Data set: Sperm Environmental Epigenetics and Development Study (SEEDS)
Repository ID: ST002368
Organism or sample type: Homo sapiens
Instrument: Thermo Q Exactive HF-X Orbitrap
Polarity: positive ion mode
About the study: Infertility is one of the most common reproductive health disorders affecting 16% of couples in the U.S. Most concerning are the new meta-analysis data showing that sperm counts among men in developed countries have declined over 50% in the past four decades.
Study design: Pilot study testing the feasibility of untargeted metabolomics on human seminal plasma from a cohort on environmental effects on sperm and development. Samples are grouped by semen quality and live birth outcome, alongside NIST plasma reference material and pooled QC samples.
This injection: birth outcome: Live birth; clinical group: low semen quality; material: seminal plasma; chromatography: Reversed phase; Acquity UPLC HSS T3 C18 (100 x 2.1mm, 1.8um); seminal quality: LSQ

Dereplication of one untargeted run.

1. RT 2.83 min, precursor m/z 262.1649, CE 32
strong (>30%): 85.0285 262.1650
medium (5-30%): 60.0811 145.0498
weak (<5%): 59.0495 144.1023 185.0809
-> Assigned ions: 185.0809 C9H13O4+, 145.0498 C6H9O4+, 144.1023 C7H14NO2+, 85.0285 C4H5O2+, 60.0811 C3H10N+. CAR 5:0;O, C12H23NO5, [M+H]+; acylcarnitine by its class-specific fragments. Only the carbons, unsaturation and extra oxygens of the chain are known.

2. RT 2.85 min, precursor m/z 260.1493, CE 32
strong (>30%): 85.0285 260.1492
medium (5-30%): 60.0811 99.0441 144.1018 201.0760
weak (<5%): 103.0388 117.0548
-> Fragment formulas: 201.0760 C9H13O5+, 99.0441 C5H7O2+, 85.0285 C4H5O2+. [M+H]+ of CAR 5:1;O, C12H21NO5 (rule-based lipid annotation).

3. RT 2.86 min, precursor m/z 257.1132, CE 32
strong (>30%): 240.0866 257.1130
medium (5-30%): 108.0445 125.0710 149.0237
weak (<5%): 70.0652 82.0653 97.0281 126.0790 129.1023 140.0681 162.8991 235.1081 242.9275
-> Fragment formulas: 240.0866 C11H14NO5+, 125.0710 C6H9N2O+, 108.0445 C6H6NO+. Composition C11H17N2O5+; not identified further.

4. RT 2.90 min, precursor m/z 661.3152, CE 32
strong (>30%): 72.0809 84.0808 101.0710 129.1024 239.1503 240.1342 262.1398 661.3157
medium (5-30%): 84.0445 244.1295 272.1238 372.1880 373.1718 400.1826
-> Fragments: 129.1024 C6H13N2O+, 72.0809 C4H10N+. Likely formula C26H44N8O12 ([M+H]+, ion C26H45N8O12+). Class: Carboxylic acids and derivatives.
Candidates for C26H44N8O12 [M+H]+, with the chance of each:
  11% CC(C)C(NC(=O)CNC(=O)C(N)CC(=O)O)C(=O)NC(CCC(N)=O)C(=O)NC(CCCCN)C(=O)NC(CC(=O)O)C(=O)O (in silico)
  89% something else

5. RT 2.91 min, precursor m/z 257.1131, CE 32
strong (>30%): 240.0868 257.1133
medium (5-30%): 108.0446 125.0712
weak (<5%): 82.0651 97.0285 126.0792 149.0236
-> Fragment formulas: 240.0868 C11H14NO5+, 149.0236 C8H5O3+, 125.0712 C6H9N2O+, 108.0446 C6H6NO+. Composition C11H17N2O5+; not identified further.

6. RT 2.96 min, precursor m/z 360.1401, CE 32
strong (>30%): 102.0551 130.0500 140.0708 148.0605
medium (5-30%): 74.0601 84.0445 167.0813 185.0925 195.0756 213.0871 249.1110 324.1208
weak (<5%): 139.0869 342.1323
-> Main product ions: 148.0605 C5H10NO4+, 140.0708 C7H10NO2+, 130.0500 C5H8NO3+, 102.0551 C4H8NO2+. Likely formula C14H21N3O8 ([M+H]+, ion C14H22N3O8+).
Candidates, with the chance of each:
  16% CC(O)C(NC(=O)C1CCC(=O)N1)C(=O)NC(CCC(=O)O)C(=O)O as [M+H]+ (in silico)
  6% Glu-Thr-Glu, CC(O)C(NC(=O)C(N)CCC(=O)O)C(=O)NC(CCC(=O)O)C(=O)O as [M+H-H2O]+
  78% something else

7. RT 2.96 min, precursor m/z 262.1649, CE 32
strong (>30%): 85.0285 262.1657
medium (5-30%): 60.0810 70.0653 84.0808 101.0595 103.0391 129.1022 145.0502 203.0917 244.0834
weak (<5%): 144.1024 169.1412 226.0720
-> Fragment formulas: 103.0391 C4H7O3+, 85.0285 C4H5O2+, 84.0808 C5H10N+, 70.0653 C4H8N+. acylcarnitine; CAR 5:0;O; C12H23NO5; [M+H]+. The places of the oxygens and of any double bond are not determined.

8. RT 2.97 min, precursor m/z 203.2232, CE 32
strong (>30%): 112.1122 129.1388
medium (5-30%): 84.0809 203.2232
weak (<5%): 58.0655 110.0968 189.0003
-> Fragments: 129.1388 C7H17N2+, 84.0809 C5H10N+. Putatively Spermine (C10H26N4, [M+H]+): C(CCNCCCN)CNCCCN. Belongs to Organic nitrogen compounds / Organonitrogen compounds.

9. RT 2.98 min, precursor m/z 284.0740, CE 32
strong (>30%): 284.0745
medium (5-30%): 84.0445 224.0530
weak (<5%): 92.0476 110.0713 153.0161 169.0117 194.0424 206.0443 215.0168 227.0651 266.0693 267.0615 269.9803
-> Peaks explained: 224.0530 C8H11NNaO5+, 169.0117 C5H6NaO5+, 84.0445 C4H6NO+. Likely formula C10H15NO7 ([M+Na]+, ion C10H15NNaO7+). Class: Carboxylic acids and derivatives.
Candidates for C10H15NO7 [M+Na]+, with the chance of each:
  6% O=CC(O)C(O)C(O)C(=O)N1CCCC1C(=O)O (in silico)
  4% COC(=O)C(O)C(O)C(=O)N1CCCC1C(=O)O (in silico)
  90% something else

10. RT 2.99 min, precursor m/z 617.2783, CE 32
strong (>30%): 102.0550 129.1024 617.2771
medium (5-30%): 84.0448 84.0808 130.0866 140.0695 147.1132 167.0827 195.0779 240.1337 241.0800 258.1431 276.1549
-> Main product ions: 147.1132 C6H15N2O2+, 129.1024 C6H13N2O+, 102.0550 C4H8NO2+, 84.0808 C5H10N+. Composition C25H41N6O12+; not identified further.

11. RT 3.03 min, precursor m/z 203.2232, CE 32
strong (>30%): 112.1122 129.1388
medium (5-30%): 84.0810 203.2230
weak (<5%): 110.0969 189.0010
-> Fragments: 129.1388 C7H17N2+, 84.0810 C5H10N+. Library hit: Spermine; C10H26N4; [M+H]+; NCCCNCCCCNCCCN. Belongs to Organic nitrogen compounds > Organonitrogen compounds.

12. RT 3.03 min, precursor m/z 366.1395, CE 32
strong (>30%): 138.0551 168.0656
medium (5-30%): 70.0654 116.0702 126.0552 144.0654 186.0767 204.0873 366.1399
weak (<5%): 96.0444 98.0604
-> Main product ions: 204.0873 C8H14NO5+, 168.0656 C8H10NO3+, 138.0551 C7H8NO2+. Level 2: Gal.beta.1-4GlcNAc | C14H25NO11 | [M+H-H2O]+ | OC1OC(CO)C(OC2OC(CO)C(O)C(O)C2O)C(O)C1NC(C)=O The spectrum does not separate it from Glycan Lacto-N-biose (CC(=O)NC1C(O)OC(CO)C(O)C1OC1OC(CO)C(O)C(O)C1O). Compound class: Organooxygen compounds.

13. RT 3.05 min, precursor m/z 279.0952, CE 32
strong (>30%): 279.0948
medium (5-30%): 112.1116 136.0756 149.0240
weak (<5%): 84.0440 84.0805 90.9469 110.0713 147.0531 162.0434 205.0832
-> Fragments: 149.0240 C8H5O3+, 112.1116 C7H14N+. Composition C11H16N2NaO5+; not identified further.
Candidates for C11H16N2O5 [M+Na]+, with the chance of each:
  41% 1-(beta-Ribofuranosyl)-1,4-dihydronicotinamide, NC(=O)C1=CN(C2OC(CO)C(O)C2O)C=CC1
  11% O=C(NC1OC(CO)C(O)C1O)C1C=CC=NC1
  8% C=C1NC(=O)C(C)=CN1C1OC(CO)C(O)C1O
  3% C=C1NC(=O)N(C)C=C1C1OC(CO)C(O)C1O
  37% something else

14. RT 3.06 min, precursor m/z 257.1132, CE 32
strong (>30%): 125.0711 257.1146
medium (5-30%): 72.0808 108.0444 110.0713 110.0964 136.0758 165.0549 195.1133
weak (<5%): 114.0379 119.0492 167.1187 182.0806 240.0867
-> Fragments: 136.0758 C8H10NO+, 125.0711 C6H9N2O+. Likely formula C11H16N2O5 ([M+H]+, ion C11H17N2O5+).
Candidates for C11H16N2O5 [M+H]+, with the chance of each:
  47% 1-(beta-Ribofuranosyl)-1,4-dihydronicotinamide, NC(=O)C1=CN(C2OC(CO)C(O)C2O)C=CC1
  7% O=C(NC1OC(CO)C(O)C1O)C1C=NC=CC1
  4% NC(=O)C1=CN(C2(O)COC(CO)C2O)C=CC1
  3% NC(=O)C1(C2OC(CO)C(O)C2O)C=CC=NC1
  39% something else

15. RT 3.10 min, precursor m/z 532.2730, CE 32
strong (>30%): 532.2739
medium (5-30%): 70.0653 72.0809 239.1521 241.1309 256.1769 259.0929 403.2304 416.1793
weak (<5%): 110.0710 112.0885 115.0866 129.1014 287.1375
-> Fragments: 403.2304 C16H31N6O6+, 259.0929 C10H15N2O6+, 256.1769 C11H22N5O2+, 115.0866 C5H11N2O+, 72.0809 C4H10N+, 70.0653 C4H8N+. Likely formula C21H37N7O9 ([M+H]+, ion C21H38N7O9+). Class: Polypeptides.
Candidates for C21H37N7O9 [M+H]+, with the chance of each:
  13% CC(C)C(N)C(=O)NC(CCCNC(=N)N)C(=O)NC(CCC(=O)O)C(=O)NC(CCC(=O)O)C(=O)O (in silico)
  87% something else

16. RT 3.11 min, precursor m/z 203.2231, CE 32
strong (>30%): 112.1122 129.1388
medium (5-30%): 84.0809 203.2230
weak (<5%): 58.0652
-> Fragment formulas: 129.1388 C7H17N2+, 84.0809 C5H10N+, 58.0652 C3H8N+. Level 2: Spermine | C10H26N4 | [M+H]+ | NCCCNCCCCNCCCN. Class: Organic nitrogen compounds / Organonitrogen compounds.

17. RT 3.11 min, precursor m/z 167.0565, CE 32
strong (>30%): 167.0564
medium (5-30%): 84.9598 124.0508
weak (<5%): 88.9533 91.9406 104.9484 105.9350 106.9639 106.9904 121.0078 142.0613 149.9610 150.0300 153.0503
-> Fragment formulas: 150.0300 C6H4N3O2+, 124.0508 C5H6N3O+. Likely formula C6H6N4O2 ([M+H]+, ion C6H7N4O2+).

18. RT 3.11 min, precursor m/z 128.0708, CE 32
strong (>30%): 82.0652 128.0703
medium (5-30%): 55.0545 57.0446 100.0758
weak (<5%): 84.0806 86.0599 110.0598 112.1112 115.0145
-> Composition C6H10NO2+; not identified further.
Candidates, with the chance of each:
  16% O=C(O)C1=NCCCC1 as [M+H]+
  7% Isoguvacine, O=C(O)C1=CCNCC1 as [M+H]+
  4% O=C(O)C1CCC(O)CN1 as [M+H-H2O]+
  4% 4-Methylene-proline, C=C1CNC(C(=O)O)C1 as [M+H]+
  69% something else

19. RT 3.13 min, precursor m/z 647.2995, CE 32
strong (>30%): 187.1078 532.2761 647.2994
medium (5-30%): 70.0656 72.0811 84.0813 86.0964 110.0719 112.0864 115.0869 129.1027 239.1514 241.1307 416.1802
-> Assigned ions: 187.1078 C8H15N2O3+, 129.1027 C6H13N2O+, 110.0719 C5H8N3+. Likely formula C25H42N8O12 ([M+H]+, ion C25H43N8O12+). Class: Polypeptides.
Candidates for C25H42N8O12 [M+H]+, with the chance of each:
  20% CC(C)C(NC(=O)C(N)CC(=O)O)C(=O)NC(CCCNC(=N)N)C(=O)NC(CCC(=O)O)C(=O)NC(CCC(=O)O)C(=O)O (in silico)
  80% something else

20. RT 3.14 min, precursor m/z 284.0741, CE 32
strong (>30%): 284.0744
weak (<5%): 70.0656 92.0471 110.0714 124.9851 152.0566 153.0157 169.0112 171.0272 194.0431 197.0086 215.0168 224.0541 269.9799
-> Fragments: 153.0157 C5H6NaO4+, 92.0471 C4H7NNa+. Likely formula C10H15NO7 ([M+Na]+, ion C10H15NNaO7+). Class: Carboxylic acids and derivatives.
Candidates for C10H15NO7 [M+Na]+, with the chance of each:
  6% O=CC(O)C(O)C(O)C(=O)N1CCCC1C(=O)O (in silico)
  4% COC(=O)C(O)C(O)C(=O)N1CCCC1C(=O)O (in silico)
  90% something else

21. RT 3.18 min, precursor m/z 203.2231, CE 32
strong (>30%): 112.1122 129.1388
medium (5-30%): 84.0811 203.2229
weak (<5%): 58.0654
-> Main product ions: 129.1388 C7H17N2+, 84.0811 C5H10N+, 58.0654 C3H8N+. [M+H]+ of Spermine (C10H26N4); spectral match. NCCCNCCCCNCCCN Stereochemistry is not determined. Belongs to Organic nitrogen compounds > Organonitrogen compounds.

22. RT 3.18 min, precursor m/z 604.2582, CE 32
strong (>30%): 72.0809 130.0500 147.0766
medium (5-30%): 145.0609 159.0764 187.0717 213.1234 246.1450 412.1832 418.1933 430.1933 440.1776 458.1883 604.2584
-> Fragment formulas: 458.1883 C18H28N5O9+, 246.1450 C10H20N3O4+, 187.0717 C7H11N2O4+, 147.0766 C5H11N2O3+, 130.0500 C5H8NO3+, 72.0809 C4H10N+. Likely formula C23H37N7O12 ([M+H]+, ion C23H38N7O12+). Class: Polypeptides.

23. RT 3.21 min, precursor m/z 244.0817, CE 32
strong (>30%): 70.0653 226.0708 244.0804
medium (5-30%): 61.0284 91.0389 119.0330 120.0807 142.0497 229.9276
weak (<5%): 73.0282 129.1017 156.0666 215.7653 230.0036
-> Main product ions: 226.0708 C10H12NO5+, 120.0807 C8H10N+, 91.0389 C3H7O3+, 70.0653 C4H8N+. Tentative composition C10H14NO6+.

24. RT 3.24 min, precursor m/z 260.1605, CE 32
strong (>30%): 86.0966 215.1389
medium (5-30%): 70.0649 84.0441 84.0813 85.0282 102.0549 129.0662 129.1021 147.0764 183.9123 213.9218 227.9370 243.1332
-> Fragments: 243.1332 C11H19N2O4+, 215.1389 C10H19N2O3+, 129.0662 C5H9N2O2+, 102.0549 C4H8NO2+, 86.0966 C5H12N+, 84.0813 C5H10N+. Likely formula C11H21N3O4 ([M+H]+, ion C11H22N3O4+). Class: Carboxylic acids and derivatives.

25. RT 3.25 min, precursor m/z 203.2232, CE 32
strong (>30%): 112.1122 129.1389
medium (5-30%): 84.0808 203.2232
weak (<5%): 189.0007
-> Fragment formulas: 129.1389 C7H17N2+, 84.0808 C5H10N+. Putatively Spermine (C10H26N4, [M+H]+): NCCCNCCCCNCCCN. Belongs to Organic nitrogen compounds / Organonitrogen compounds.

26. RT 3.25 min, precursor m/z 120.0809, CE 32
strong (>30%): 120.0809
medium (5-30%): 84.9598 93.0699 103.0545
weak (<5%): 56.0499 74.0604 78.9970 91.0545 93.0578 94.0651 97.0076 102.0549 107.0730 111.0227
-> Peaks explained: 103.0545 C8H7+, 93.0699 C7H9+. Composition C8H10N+; not identified further. Possibly formed in the source.

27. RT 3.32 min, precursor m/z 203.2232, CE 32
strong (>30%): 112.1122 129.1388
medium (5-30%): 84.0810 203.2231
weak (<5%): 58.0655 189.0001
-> Fragment formulas: 129.1388 C7H17N2+, 84.0810 C5H10N+, 58.0655 C3H8N+. [M+H]+, C10H26N4, NCCCNCCCCNCCCN, Spermine [level 2]. Compound class: Organonitrogen compounds.

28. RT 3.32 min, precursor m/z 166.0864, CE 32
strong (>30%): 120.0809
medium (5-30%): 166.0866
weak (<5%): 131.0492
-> Fragments: 131.0492 C9H7O+, 120.0809 C8H10N+. Neutral formula C9H11NO2 ([M+H]+); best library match Phenylalanine, SMILES NC(Cc1ccccc1)C(=O)O. Belongs to Organic acids and derivatives > Carboxylic acids and derivatives.

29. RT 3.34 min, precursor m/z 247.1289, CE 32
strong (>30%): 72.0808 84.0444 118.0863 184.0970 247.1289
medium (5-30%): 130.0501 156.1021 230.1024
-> Main product ions: 118.0863 C5H12NO2+, 84.0444 C4H6NO+, 72.0808 C4H10N+. Composition C10H19N2O5+; not identified further. Class: Carboxylic acids and derivatives.

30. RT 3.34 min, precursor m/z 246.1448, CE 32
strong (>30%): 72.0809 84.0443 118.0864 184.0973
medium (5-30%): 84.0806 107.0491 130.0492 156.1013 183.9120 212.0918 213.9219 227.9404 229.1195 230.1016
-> Fragments: 118.0864 C5H12NO2+, 72.0809 C4H10N+. Composition C10H20N3O4+; not identified further. Class: Carboxylic acids and derivatives.

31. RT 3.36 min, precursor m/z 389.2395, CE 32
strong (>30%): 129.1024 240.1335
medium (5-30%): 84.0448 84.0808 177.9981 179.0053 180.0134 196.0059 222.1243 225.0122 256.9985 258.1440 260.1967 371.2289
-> Fragment formulas: 371.2289 C17H31N4O5+, 260.1967 C12H26N3O3+, 240.1335 C11H18N3O3+, 129.1024 C6H13N2O+, 84.0808 C5H10N+, 84.0448 C4H6NO+. Likely formula C17H32N4O6 ([M+H]+, ion C17H33N4O6+). Class: Polypeptides.

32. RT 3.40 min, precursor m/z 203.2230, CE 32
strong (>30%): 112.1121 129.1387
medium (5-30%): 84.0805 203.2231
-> Main product ions: 129.1387 C7H17N2+, 84.0805 C5H10N+. Neutral formula C10H26N4 ([M+H]+); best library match Spermine, SMILES NCCCNCCCCNCCCN. Belongs to Organic nitrogen compounds > Organonitrogen compounds.

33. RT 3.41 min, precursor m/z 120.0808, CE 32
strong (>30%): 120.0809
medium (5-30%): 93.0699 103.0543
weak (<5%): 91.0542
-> Fragments: 103.0543 C8H7+, 93.0699 C7H9+, 91.0542 C7H7+. Composition C8H10N+; not identified further. Possibly formed in the source.
